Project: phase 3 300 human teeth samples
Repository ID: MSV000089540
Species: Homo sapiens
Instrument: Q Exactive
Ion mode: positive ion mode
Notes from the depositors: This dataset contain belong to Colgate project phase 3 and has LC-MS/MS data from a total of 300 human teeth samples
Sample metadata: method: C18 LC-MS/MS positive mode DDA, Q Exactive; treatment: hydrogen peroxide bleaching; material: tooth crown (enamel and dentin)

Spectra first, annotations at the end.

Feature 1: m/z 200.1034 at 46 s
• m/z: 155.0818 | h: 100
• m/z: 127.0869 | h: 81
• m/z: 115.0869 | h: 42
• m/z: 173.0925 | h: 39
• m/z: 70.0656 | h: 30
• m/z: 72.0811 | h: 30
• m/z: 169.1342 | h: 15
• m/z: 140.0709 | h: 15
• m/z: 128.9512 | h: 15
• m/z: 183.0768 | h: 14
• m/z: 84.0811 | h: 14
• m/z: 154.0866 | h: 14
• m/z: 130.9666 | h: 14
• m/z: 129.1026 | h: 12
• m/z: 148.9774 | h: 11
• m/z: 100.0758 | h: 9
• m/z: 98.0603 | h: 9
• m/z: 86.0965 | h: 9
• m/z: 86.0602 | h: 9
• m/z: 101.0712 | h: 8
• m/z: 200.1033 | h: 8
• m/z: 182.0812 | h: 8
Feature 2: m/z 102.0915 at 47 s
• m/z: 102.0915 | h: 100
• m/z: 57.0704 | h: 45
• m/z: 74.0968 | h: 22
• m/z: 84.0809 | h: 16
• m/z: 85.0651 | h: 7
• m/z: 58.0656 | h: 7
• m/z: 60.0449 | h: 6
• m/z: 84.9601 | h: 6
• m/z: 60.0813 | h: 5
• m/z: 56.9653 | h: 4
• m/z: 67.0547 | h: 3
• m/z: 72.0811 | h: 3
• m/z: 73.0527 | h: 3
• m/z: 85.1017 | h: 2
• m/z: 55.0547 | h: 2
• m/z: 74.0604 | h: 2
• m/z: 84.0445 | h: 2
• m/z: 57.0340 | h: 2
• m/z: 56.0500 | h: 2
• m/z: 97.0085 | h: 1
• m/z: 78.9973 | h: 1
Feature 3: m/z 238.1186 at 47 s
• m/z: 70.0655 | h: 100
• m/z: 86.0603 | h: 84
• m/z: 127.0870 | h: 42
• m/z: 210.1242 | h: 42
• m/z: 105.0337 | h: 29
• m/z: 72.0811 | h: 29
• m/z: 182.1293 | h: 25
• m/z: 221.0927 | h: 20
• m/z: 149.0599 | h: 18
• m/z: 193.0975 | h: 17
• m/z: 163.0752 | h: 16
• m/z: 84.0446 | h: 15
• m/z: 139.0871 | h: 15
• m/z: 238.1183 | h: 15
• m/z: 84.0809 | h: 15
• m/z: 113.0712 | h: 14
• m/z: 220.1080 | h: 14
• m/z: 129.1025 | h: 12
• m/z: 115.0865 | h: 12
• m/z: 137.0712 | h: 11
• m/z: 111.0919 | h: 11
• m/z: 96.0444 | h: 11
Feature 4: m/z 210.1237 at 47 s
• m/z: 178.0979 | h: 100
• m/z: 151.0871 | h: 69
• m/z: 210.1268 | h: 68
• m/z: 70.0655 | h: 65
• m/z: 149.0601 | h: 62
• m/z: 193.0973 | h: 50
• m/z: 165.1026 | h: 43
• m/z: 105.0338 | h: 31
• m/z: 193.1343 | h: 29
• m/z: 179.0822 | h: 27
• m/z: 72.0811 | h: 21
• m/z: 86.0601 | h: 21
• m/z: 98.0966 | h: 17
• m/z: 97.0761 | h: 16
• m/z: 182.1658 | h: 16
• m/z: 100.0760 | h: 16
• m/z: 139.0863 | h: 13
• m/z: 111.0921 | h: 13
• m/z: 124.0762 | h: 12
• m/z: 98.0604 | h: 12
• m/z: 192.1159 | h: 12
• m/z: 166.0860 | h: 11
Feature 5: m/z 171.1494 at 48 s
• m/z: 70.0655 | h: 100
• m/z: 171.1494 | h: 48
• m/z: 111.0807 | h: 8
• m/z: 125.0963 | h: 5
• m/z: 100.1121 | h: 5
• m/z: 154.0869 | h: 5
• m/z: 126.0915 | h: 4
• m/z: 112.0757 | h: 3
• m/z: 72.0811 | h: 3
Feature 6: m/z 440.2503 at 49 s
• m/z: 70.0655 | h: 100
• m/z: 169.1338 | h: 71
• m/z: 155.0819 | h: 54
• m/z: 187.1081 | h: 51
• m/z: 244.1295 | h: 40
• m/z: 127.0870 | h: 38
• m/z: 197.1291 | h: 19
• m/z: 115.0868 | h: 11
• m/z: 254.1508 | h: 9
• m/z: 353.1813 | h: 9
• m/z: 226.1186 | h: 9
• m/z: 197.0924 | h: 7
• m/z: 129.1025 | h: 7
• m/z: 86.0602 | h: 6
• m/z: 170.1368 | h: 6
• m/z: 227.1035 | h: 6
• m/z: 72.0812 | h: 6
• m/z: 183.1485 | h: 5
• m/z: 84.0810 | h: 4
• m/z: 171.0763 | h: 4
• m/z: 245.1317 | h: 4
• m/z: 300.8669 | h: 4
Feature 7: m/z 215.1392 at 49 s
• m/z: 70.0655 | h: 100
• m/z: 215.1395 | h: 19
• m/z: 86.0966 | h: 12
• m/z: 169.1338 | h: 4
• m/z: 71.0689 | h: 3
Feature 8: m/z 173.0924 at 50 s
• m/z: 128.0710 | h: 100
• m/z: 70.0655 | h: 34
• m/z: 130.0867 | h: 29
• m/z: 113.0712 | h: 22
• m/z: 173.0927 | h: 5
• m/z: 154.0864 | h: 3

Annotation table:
1 (200.1034): Likely formula C8H13N3O3 ([M+H]+, ion C8H14N3O3+). Estimated probability 0.81.
Peaks:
- 70.0656 C4H8N+ (C4H6N2O3 lost)
- 72.0811 C4H10N+ (C4H4N2O3 lost)
- 84.0811 C5H10N+ (C3H4N2O3 lost)
- 86.0602 C4H8NO+ (C4H6N2O2 lost)
- 86.0965 C5H12N+ (C3H2N2O3 lost)
- 98.0603 C5H8NO+ (C3H6N2O2 lost)
- 100.0758 C5H10NO+ (C3H4N2O2 lost)
- 101.0712 C4H9N2O+ (C4H5NO2 lost)
- 115.0869 C5H11N2O+ (C3H3NO2 lost)
- 127.0869 C6H11N2O+ (C2H3NO2 lost)
- 129.1026 C6H13N2O+ (C2HNO2 lost)
- 140.0709 C7H10NO2+ (CH4N2O lost)
- 155.0818 C7H11N2O2+ (CH3NO lost)
- 173.0925 C7H13N2O3+ (HCN lost)
- 183.0768 C8H11N2O3+ (NH3 lost)
- 200.1033 C8H14N3O3+ (precursor)
2 (102.0915): Ion formula C5H12NO+; adduct and structure open. Estimated probability 1.00.
Peaks:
- 55.0547 C4H7+ (CH5NO lost)
- 56.0500 C3H6N+ (C2H6O lost)
- 57.0340 C3H5O+ (C2H7N lost)
- 57.0704 C4H9+ (CH3NO lost)
- 58.0656 C3H8N+ (C2H4O lost)
- 60.0449 C2H6NO+ (C3H6 lost)
- 60.0813 C3H10N+ (C2H2O lost)
- 67.0547 C5H7+ (H2O + NH3 lost)
- 72.0811 C4H10N+ (CH2O lost)
- 74.0604 C3H8NO+ (C2H4 lost)
- 74.0968 C4H12N+ (CO lost)
- 84.0809 C5H10N+ (H2O lost)
- 85.0651 C5H9O+ (NH3 lost)
- 102.0915 C5H12NO+ (precursor)
3 (238.1186): Likely formula C11H15N3O3 ([M+H]+, ion C11H16N3O3+).
Peaks:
- 70.0655 C4H8N+ (C7H8N2O3 lost)
- 72.0811 C4H10N+ (C7H6N2O3 lost)
- 84.0446 C4H6NO+ (C7H10N2O2 lost)
- 84.0809 C5H10N+ (C6H6N2O3 lost)
- 86.0603 C4H8NO+ (C7H8N2O2 lost)
- 96.0444 C5H6NO+ (C6H10N2O2 lost)
- 105.0337 C7H5O+ (C4H11N3O2 lost)
- 111.0919 C6H11N2+ (C5H5NO3 lost)
- 113.0712 C5H9N2O+ (C6H7NO2 lost)
- 115.0865 C5H11N2O+ (C6H5NO2 lost)
- 127.0870 C6H11N2O+ (C5H5NO2 lost)
- 129.1025 C6H13N2O+ (C5H3NO2 lost)
- 137.0712 C7H9N2O+ (C4H7NO2 lost)
- 139.0871 C7H11N2O+ (C4H5NO2 lost)
- 149.0599 C9H9O2+ (C2H7N3O lost)
- 163.0752 C10H11O2+ (CH5N3O lost)
- 182.1293 C9H16N3O+ (C2O2 lost)
- 193.0975 C10H13N2O2+ (CH3NO lost)
- 210.1242 C10H16N3O2+ (CO lost)
- 220.1080 C11H14N3O2+ (H2O lost)
- 221.0927 C11H13N2O3+ (NH3 lost)
- 238.1183 C11H16N3O3+ (precursor)
Possible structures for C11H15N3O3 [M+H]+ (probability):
- 0.18 Cn1c(N2CCCC2)c(C=O)c(=O)n(C)c1=O
- 0.04 CC=C1NC(=O)C2CCCN2C(=O)CNC1=O (in silico)
- 0.78 something else
4 (210.1237): Unknown.
5 (171.1494): Likely formula C9H18N2O ([M+H]+, ion C9H19N2O+). Likely class: Carboxylic acids and derivatives. Estimated probability 0.81.
Peaks:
- 70.0655 C4H8N+ (C5H11NO lost)
- 100.1121 C6H14N+ (C3H5NO lost)
- 111.0807 C7H11O+ (C2H8N2 lost)
- 125.0963 C8H13O+ (CH6N2 lost)
- 171.1494 C9H19N2O+ (precursor)
6 (440.2503): Likely formula C20H33N5O6 ([M+H]+, ion C20H34N5O6+). Likely class: Polypeptides. Estimated probability 0.94.
Peaks:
- 70.0655 C4H8N+
- 72.0812 C4H10N+
- 84.0810 C5H10N+
- 86.0602 C4H8NO+
- 115.0868 C5H11N2O+
- 127.0870 C6H11N2O+
- 129.1025 C6H13N2O+
- 155.0819 C7H11N2O2+
- 169.1338 C9H17N2O+
- 171.0763 C7H11N2O3+
- 187.1081 C8H15N2O3+
- 197.0924 C9H13N2O3+
- 197.1291 C10H17N2O2+
- 226.1186 C10H16N3O3+
- 227.1035 C10H15N2O4+
- 244.1295 C10H18N3O4+ (C10H16N2O2 lost)
- 254.1508 C12H20N3O3+ (C8H14N2O3 lost)
- 353.1813 C16H25N4O5+ (C4H9NO lost)
Possible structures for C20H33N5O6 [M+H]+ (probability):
- 0.14 CC(NC(=O)C1CCCN1C(=O)CNC(=O)C(NC(=O)C1CCCN1)C(C)C)C(=O)O (in silico)
- 0.86 something else
7 (215.1392): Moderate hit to H-Pro-Val-OH, CC(C)C(NC(=O)C1CCCN1)C(=O)O; C10H18N2O3 as [M+H]+. The formula is firmer than the structure.
Peaks:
- 70.0655 C4H8N+ (C6H11NO3 lost)
- 86.0966 C5H12N+ (C5H7NO3 lost)
- 169.1338 C9H17N2O+ (CH2O2 lost)
- 215.1395 C10H19N2O3+ (precursor)
8 (173.0924): Ion formula C7H13N2O3+; adduct and structure open. Estimated probability 1.00.
Peaks:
- 70.0655 C4H8N+ (C3H5NO3 lost)
- 113.0712 C5H9N2O+ (C2H4O2 lost)
- 128.0710 C6H10NO2+ (CH3NO lost)
- 130.0867 C6H12NO2+ (HNCO lost)
- 173.0927 C7H13N2O3+ (precursor)
